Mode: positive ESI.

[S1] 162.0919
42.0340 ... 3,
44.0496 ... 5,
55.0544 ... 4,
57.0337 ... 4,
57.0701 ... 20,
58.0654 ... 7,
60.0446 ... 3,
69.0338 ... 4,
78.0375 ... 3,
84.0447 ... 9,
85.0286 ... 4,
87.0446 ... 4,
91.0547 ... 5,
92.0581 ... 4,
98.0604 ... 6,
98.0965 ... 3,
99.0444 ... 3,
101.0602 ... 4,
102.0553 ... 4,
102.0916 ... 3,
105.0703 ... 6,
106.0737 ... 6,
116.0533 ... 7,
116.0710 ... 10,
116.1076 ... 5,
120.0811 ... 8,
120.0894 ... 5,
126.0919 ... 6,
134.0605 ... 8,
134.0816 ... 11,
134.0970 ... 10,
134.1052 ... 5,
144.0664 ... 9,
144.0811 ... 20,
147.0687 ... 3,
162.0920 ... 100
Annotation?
Composition C10H12NO+; not identified further. Collision energy 40.
Peak assignments: 162.0920 = C10H12NO+ precursor | 147.0687 = C9H9NO+• | 144.0811 = C10H10N+ (loss of H2O) | 134.0970 = C9H12N+ (loss of CO) | 134.0605 = C8H8NO+ (loss of C2H4) | 120.0811 = C8H10N+ (loss of C2H2O) | 105.0703 = C8H9+ (loss of C2H3NO) | 98.0604 = C5H8NO+ (loss of C5H4) | 91.0547 = C7H7+ (loss of C3H5NO) | 84.0447 = C4H6NO+ (loss of C6H6) | 69.0338 = C4H5O+ (loss of C6H7N) | 60.0446 = C2H6NO+ (loss of C8H6) | 58.0654 = C3H8N+ (loss of C7H4O) | 57.0701 = C4H9+ (loss of C6H3NO) | 57.0337 = C3H5O+ (loss of C7H7N) | 55.0544 = C4H7+ (loss of C6H5NO) | 44.0496 = C2H6N+ (loss of C8H6O) | 42.0340 = C2H4N+ (loss of C8H8O)

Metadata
Instrument: Thermo Orbitrap Exploris 480
Preparation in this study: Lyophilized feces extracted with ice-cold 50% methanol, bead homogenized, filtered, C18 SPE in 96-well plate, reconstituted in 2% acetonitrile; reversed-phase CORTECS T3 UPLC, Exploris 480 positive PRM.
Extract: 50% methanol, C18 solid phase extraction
Material: feces
Clinical group: ME/CFS patient
This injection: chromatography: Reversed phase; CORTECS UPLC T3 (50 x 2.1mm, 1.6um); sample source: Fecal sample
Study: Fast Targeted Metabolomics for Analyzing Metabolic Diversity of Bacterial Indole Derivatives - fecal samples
